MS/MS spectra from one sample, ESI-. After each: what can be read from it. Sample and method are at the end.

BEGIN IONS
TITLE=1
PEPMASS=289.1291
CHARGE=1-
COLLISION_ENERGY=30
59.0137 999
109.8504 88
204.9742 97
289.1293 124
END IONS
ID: Composition C13H21O7-; not identified further. Confidence 0.90. RT = 625 s.
Peak formulas, by exact mass: m/z 289.1293 C13H21O7- precursor; m/z 59.0137 C2H3O2-

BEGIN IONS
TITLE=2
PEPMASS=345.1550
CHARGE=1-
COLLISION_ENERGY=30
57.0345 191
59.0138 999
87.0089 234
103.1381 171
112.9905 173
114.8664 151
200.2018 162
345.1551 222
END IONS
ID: Composition C16H25O8-; not identified further. Confidence 0.97. RT = 625 s.
Peak formulas, by exact mass: m/z 345.1551 C16H25O8- precursor; m/z 87.0089 C3H3O3-; m/z 59.0138 C2H3O2-; m/z 57.0345 C3H5O-

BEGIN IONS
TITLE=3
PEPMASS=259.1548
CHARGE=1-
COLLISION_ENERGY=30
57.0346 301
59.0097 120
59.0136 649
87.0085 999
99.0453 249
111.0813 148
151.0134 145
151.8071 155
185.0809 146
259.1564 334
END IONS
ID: Composition C13H23O5-; not identified further. Confidence 0.99. RT = 625 s.
Peak formulas, by exact mass: m/z 259.1564 C13H23O5- precursor; m/z 185.0809 C9H13O4-; m/z 111.0813 C7H11O-; m/z 99.0453 C5H7O2-; m/z 87.0085 C3H3O3-; m/z 59.0136 C2H3O2-; m/z 57.0346 C3H5O-

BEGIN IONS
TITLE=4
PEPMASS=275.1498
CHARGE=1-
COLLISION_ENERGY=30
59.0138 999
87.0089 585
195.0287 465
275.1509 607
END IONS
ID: Composition C13H23O6-; not identified further. Confidence 0.93. RT = 625 s.
Peak formulas, by exact mass: m/z 275.1509 C13H23O6- precursor; m/z 87.0089 C3H3O3-; m/z 59.0138 C2H3O2-

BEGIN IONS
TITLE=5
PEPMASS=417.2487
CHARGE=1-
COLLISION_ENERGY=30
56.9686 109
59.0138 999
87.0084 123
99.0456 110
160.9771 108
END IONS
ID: Composition C21H37O8-; not identified further. Confidence 0.98. RT = 625 s.
Peak formulas, by exact mass: m/z 99.0456 C5H7O2-; m/z 87.0084 C3H3O3-; m/z 59.0138 C2H3O2-

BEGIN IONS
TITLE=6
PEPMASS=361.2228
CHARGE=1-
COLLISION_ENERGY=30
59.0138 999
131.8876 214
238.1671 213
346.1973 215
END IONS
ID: Composition C18H33O7-; not identified further. Confidence 0.92. RT = 625 s.
Peak formulas, by exact mass: m/z 59.0138 C2H3O2-

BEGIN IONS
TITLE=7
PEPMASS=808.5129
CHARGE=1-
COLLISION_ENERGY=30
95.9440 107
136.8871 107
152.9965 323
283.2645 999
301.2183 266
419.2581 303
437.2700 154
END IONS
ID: Composition C44H75NO10P-; not identified further. Class: Glycerophospholipids. Confidence 1.00. RT = 626 s.
Peak formulas, by exact mass: m/z 437.2700 C28H37O4-; m/z 419.2581 C28H35O3-; m/z 283.2645 C18H35O2-; m/z 152.9965 C3H6O5P-

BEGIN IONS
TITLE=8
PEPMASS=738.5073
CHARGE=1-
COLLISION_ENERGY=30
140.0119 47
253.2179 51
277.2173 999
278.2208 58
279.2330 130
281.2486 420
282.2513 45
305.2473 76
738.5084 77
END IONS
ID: Level 3: PE 18:1_18:3 | C41H74NO8P | [M-H]-. RT = 626 s.
Peak formulas, by exact mass: m/z 738.5084 C41H73NO8P- precursor; m/z 281.2486 C18H33O2-; m/z 279.2330 C18H31O2-; m/z 277.2173 C18H29O2-; m/z 253.2179 C16H29O2-; m/z 140.0119 C2H7NO4P-

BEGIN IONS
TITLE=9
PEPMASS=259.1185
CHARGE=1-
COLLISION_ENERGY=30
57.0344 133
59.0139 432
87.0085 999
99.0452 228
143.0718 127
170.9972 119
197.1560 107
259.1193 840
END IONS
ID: Composition C12H19O6-; not identified further. Confidence 1.00. RT = 626 s.
Peak formulas, by exact mass: m/z 259.1193 C12H19O6- precursor; m/z 143.0718 C7H11O3-; m/z 99.0452 C5H7O2-; m/z 87.0085 C3H3O3-; m/z 59.0139 C2H3O2-; m/z 57.0344 C3H5O-

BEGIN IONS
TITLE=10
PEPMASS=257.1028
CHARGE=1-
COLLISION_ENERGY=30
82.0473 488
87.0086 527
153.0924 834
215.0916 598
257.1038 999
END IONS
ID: Composition C12H17O6-; not identified further. Confidence 0.99. RT = 626 s.
Peak formulas, by exact mass: m/z 257.1038 C12H17O6- precursor; m/z 215.0916 C10H15O5-; m/z 153.0924 C9H13O2-; m/z 87.0086 C3H3O3-

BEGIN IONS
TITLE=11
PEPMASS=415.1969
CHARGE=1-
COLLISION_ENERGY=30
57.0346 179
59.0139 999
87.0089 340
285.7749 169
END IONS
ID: Composition C20H31O9-; not identified further. Confidence 0.96. RT = 626 s.
Peak formulas, by exact mass: m/z 87.0089 C3H3O3-; m/z 59.0139 C2H3O2-; m/z 57.0346 C3H5O-

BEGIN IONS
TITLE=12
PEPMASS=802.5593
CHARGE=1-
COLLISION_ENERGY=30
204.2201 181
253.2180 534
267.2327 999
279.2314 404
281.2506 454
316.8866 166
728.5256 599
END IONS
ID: PC 16:1_17:1, C41H78NO8P, [M+CH3COO]-; phosphatidylcholine by its class-specific fragments. RT = 627 s.
Peak formulas, by exact mass: m/z 267.2327 C17H31O2-; m/z 253.2180 C16H29O2-

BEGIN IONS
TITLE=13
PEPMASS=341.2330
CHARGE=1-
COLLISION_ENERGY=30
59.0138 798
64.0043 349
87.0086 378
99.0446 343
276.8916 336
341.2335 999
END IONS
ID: Composition C19H33O5-; not identified further. Confidence 0.94. RT = 627 s.
Peak formulas, by exact mass: m/z 341.2335 C19H33O5- precursor; m/z 99.0446 C5H7O2-; m/z 87.0086 C3H3O3-; m/z 59.0138 C2H3O2-

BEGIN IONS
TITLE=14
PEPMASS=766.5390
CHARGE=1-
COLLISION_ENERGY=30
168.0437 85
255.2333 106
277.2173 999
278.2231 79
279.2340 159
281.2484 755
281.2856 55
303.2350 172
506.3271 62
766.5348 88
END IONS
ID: Composition C43H77NO8P-; not identified further. Class: Glycerophospholipids. Confidence 1.00. RT = 627 s.
Peak formulas, by exact mass: m/z 766.5348 C43H77NO8P- precursor; m/z 281.2856 C19H37O-; m/z 281.2484 C18H33O2-; m/z 277.2173 C18H29O2-; m/z 255.2333 C16H31O2-; m/z 168.0437 C4H11NO4P-

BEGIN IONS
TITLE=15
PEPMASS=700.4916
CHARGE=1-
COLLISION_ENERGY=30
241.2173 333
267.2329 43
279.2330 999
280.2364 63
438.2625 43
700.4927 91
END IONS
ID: phosphatidylethanolamine; PE 15:0_18:2; C38H72NO8P; [M-H]-. RT = 627 s.
Peak formulas, by exact mass: m/z 700.4927 C38H71NO8P- precursor; m/z 438.2625 C20H41NO7P-; m/z 279.2330 C18H31O2-; m/z 267.2329 C17H31O2-; m/z 241.2173 C15H29O2-

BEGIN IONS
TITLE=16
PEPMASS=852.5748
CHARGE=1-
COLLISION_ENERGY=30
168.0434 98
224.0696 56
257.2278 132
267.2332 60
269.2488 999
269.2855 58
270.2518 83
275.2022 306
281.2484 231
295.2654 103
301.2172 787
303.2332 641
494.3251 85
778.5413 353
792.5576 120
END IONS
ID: C47H83NO10P-; most likely C45H80NO8P as [M+CH3COO]-. No structure assigned. Class: Glycerophospholipids. Confidence 0.94. RT = 628 s.
Peak formulas, by exact mass: m/z 778.5413 C44H77NO8P-; m/z 494.3251 C24H49NO7P-; m/z 303.2332 C20H31O2-; m/z 301.2172 C20H29O2-; m/z 281.2484 C18H33O2-; m/z 275.2022 C18H27O2-; m/z 269.2855 C18H37O-; m/z 269.2488 C17H33O2-; m/z 267.2332 C17H31O2-; m/z 257.2278 C19H29-; m/z 224.0696 C7H15NO5P-; m/z 168.0434 C4H11NO4P-

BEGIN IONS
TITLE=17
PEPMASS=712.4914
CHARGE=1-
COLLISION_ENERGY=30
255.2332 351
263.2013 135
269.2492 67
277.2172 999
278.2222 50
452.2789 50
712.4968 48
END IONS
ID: [M-H]- of PE 16:0_18:3, C39H72NO8P (rule-based lipid annotation). RT = 628 s.
Peak formulas, by exact mass: m/z 712.4968 C39H71NO8P- precursor; m/z 452.2789 C21H43NO7P-; m/z 277.2172 C18H29O2-; m/z 269.2492 C17H33O2-; m/z 263.2013 C17H27O2-; m/z 255.2332 C16H31O2-

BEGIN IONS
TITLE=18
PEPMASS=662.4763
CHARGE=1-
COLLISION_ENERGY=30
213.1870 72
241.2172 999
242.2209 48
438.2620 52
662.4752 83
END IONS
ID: [M-H]- of PE 30:0, C35H70NO8P. Confidence 0.98. RT = 628 s.
Peak formulas, by exact mass: m/z 662.4752 C35H69NO8P- precursor; m/z 438.2620 C20H41NO7P-; m/z 241.2172 C15H29O2-

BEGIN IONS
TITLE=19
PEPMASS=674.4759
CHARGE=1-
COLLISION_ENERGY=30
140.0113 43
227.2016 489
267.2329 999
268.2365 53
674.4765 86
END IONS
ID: Head-group and chain ions give phosphatidylethanolamine: PE 14:0_17:1, C36H70NO8P, [M-H]-. RT = 628 s.
Peak formulas, by exact mass: m/z 674.4765 C36H69NO8P- precursor; m/z 267.2329 C17H31O2-; m/z 227.2016 C14H27O2-; m/z 140.0113 C2H7NO4P-

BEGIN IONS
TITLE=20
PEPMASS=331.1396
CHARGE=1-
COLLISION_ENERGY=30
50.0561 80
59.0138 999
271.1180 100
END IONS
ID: Composition C15H23O8-; not identified further. Confidence 0.98. RT = 628 s.
Peak formulas, by exact mass: m/z 271.1180 C13H19O6-; m/z 59.0138 C2H3O2-

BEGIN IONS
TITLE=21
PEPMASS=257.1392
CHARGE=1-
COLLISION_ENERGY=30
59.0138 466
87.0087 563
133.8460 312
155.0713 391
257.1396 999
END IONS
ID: Composition C13H21O5-; not identified further. Confidence 0.99. RT = 628 s.
Peak formulas, by exact mass: m/z 257.1396 C13H21O5- precursor; m/z 155.0713 C8H11O3-; m/z 87.0087 C3H3O3-; m/z 59.0138 C2H3O2-

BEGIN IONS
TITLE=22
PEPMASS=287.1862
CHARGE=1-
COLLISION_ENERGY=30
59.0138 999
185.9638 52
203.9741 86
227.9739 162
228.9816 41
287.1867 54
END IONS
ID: Composition C15H27O5-; not identified further. This ion alone may not settle the call. Confidence 0.94. RT = 628 s.
Peak formulas, by exact mass: m/z 287.1867 C15H27O5- precursor; m/z 59.0138 C2H3O2-

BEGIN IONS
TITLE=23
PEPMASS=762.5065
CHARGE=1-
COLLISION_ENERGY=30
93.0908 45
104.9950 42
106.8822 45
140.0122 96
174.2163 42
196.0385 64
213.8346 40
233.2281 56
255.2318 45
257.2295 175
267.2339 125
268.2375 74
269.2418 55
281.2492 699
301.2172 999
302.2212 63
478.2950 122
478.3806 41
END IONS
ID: Level 3: PE 18:1_20:5 | C43H74NO8P | [M-H]-. RT = 629 s.
Peak formulas, by exact mass: m/z 478.2950 C23H45NO7P-; m/z 301.2172 C20H29O2-; m/z 281.2492 C18H33O2-; m/z 233.2281 C17H29-; m/z 196.0385 C5H11NO5P-; m/z 140.0122 C2H7NO4P-

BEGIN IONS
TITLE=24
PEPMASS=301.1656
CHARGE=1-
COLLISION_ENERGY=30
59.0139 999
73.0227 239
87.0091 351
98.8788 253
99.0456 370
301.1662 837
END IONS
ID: Composition C15H25O6-; not identified further. Confidence 0.96. RT = 629 s.
Peak formulas, by exact mass: m/z 301.1662 C15H25O6- precursor; m/z 99.0456 C5H7O2-; m/z 87.0091 C3H3O3-; m/z 59.0139 C2H3O2-

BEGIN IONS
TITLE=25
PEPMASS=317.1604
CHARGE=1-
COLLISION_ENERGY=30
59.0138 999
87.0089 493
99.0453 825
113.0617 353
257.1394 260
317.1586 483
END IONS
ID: Composition C15H25O7-; not identified further. Confidence 0.98. RT = 629 s.
Peak formulas, by exact mass: m/z 317.1586 C15H25O7- precursor; m/z 257.1394 C13H21O5-; m/z 113.0617 C6H9O2-; m/z 99.0453 C5H7O2-; m/z 87.0089 C3H3O3-; m/z 59.0138 C2H3O2-

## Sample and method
Organism: Caenorhabditis elegans
Acquired on: Thermo Orbitrap ID-X Tribrid
Material: whole worms (day 1 adults)
Medium: NGM plates with OP50, 51 mM NaCl
Genotype: wild type
Method: negative mode lipidomics, C18
Time: day 1 adult
This injection: sample source: C.Elegans tissue
Dataset: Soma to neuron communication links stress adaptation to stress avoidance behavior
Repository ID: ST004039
